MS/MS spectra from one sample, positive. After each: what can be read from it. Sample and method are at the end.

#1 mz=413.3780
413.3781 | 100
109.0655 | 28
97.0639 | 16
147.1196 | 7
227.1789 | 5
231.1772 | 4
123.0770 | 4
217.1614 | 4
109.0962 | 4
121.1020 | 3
Ion formula C29H49O+; adduct and structure open. Likely class: Steroids and steroid derivatives. (p = 0.95). Retention time: 9.3 min.
Candidates for C29H48O [M+H]+, with the chance of each: CC(C)CCCC(C)C1CCC2C3C(CCC12C)C1(C)CCC(=O)C=C1CC3(C)C: 7%; CCC1CC2=CC(=O)CCC2(C)C2CCC3(C)C(C(C)CCCC(C)C)CCC3C12: 6%; other: 87%

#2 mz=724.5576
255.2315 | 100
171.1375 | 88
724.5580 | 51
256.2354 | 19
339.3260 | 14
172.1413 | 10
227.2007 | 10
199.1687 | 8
Fragment formulas: 339.3260 C22H43O2+, 255.2315 C16H31O2+, 227.2007 C14H27O2+, 171.1375 C10H19O2+. Likely formula C38H74O11 ([M+NH4]+, ion C38H78NO11+). Likely class: Glycerolipids. (p = 0.96). Retention time: 7.1 min.
Candidates for C38H74O11 [M+NH4]+, with the chance of each: CCCCCCCCCCCCCC(=O)OCCOCCOCCOCCOCCOCCOCCOCCOC(=O)CCCCCCC (in silico): 18%; CCCCCCCCCCCC(=O)OCCOCCOCCOCCOCCOCCOCCOCCOC(=O)CCCCCCCCC: 4%; other: 78%

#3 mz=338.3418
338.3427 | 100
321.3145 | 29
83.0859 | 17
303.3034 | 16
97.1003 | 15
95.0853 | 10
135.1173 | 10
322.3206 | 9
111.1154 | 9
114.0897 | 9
Ion formula C22H44NO+; adduct and structure open. Likely class: Fatty Acyls. (p = 1.00). Retention time: 7.5 min.

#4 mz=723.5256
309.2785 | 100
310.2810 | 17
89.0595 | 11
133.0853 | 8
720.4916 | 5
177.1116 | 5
Likely formula C38H74O12 ([M+H]+, ion C38H75O12+). (p = 0.94). Retention time: 5.9 min.
Candidates for C38H74O12 [M+H]+, with the chance of each: CCCCCCCCC=CCCCCCCCC(=O)OCCOCCOCCOCCOCCOCCOCCOCCOCCOCCO (in silico): 19%; other: 81%

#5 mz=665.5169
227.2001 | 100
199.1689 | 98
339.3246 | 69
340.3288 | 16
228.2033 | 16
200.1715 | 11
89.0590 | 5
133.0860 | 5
Ion formula C36H73O10+; adduct and structure open. Likely class: Fatty Acyls. (p = 0.92). Retention time: 7.1 min.

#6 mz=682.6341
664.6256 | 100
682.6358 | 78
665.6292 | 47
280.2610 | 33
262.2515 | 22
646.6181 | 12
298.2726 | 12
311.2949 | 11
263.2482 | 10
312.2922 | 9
Main product ions: 664.6256 C42H82NO4+, 298.2726 C18H36NO2+, 280.2610 C18H34NO+, 262.2515 C18H32N+. Likely formula C42H83NO5 ([M+H]+, ion C42H84NO5+). Likely class: Sphingolipids. (p = 0.95). Retention time: 8.9 min.

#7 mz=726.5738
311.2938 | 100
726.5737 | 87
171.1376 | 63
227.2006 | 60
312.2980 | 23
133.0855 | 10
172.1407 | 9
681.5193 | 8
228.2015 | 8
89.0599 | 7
Likely formula C38H76O11 ([M+NH4]+, ion C38H80NO11+). Likely class: Fatty Acyls. (p = 0.97). Retention time: 6.4 min.
Candidates for C38H76O11 [M+NH4]+, with the chance of each: CCCCCCCCCCCCCCCCCC(=O)OCCOCCOCCOCCOCCOCCOCCOCCOCCOCC: 49%; CCCCCCCCCCCCOCCOCCOCCOCCOCCOCCOCCOCCOCCOC(=O)CCCCCCC: 10%; CCCCCCCCC=CCCCCCCCCOCCOCCOCCOCCOCCOCCOCCOCCOCCOCCO: 9%; CCCCCCCCCCCC(=O)OCCOCCOCCOCCOCCOCCOCCOCCOCCOCCCCCCCC: 3%; other: 29%

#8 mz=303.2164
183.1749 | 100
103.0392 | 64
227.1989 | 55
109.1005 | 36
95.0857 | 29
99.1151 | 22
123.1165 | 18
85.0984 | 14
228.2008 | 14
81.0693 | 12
Fragment formulas: 227.1989 C14H27O2+, 183.1749 C12H23O+, 123.1165 C9H15+, 109.1005 C8H13+, 103.0392 C4H7O3+, 95.0857 C7H11+. Likely formula C16H30O5 ([M+H]+, ion C16H31O5+). Likely class: Fatty Acyls. (p = 0.95). Retention time: 4.9 min.
Candidates for C16H30O5 [M+H]+, with the chance of each: 2-(2-dodecanoyloxyethoxy)acetic acid, CCCCCCCCCCCC(=O)OCCOCC(=O)O: 18%; other: 82%

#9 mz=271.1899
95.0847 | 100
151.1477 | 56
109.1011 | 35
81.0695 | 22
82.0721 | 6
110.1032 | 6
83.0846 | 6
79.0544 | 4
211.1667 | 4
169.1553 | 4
Likely formula C15H26O4 ([M+H]+, ion C15H27O4+). (p = 0.91). Retention time: 4.2 min.
Candidates for C15H26O4 [M+H]+, with the chance of each: [(Z)-2-acetyloxyundec-5-enyl] acetate, CCCCCC=CCCC(COC(C)=O)OC(C)=O: 8%; CC(=O)OCCC1C(C)(C)CCCC1(C)OC(C)=O: 4%; CCCCCC=CCC(CCOC(C)=O)OC(C)=O (in silico): 3%; other: 85%

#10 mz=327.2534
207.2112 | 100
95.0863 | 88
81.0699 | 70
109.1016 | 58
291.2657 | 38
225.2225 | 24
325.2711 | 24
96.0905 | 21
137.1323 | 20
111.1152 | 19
Assigned ions: 207.2112 C15H27+, 95.0863 C7H11+. Ion formula C19H35O4+; adduct and structure open. (p = 0.96). Retention time: 5.4 min.

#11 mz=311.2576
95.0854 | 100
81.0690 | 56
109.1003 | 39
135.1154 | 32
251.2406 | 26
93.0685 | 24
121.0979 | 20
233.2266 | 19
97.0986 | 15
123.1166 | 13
Fragment formulas: 233.2266 C17H29+, 123.1166 C9H15+, 109.1003 C8H13+, 95.0854 C7H11+, 81.0690 C6H9+. Ion formula C19H35O3+; adduct and structure open. Likely class: Fatty Acyls. (p = 1.00). Retention time: 5.1 min.

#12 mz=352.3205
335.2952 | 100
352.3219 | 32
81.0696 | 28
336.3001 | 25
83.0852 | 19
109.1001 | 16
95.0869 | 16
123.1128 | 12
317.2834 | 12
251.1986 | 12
Tentative composition C22H42NO2+. (p = 0.66). Retention time: 5.7 min.

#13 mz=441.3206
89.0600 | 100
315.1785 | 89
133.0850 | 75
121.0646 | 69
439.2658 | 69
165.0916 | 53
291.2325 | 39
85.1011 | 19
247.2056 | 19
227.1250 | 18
Likely formula C25H44O6 ([M+H]+, ion C25H45O6+). Likely class: Benzene and substituted derivatives. (p = 0.94). Retention time: 4.9 min.
Candidates for C25H44O6 [M+H]+, with the chance of each: CCCCCCC(C)(C)c1ccc(OCCOCCOCCOCCOCCO)cc1: 23%; CCCCCCCCCc1ccc(OCCOCCOCCOCCOCCO)cc1: 22%; other: 55%

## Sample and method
Species: Homo sapiens
Instrument: maXis
Preparation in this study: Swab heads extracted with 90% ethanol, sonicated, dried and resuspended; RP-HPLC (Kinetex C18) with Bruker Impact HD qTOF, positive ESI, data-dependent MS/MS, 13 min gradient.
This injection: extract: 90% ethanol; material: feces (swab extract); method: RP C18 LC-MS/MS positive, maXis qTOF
Title: AMG 500 antibiotics 09222016
Accession: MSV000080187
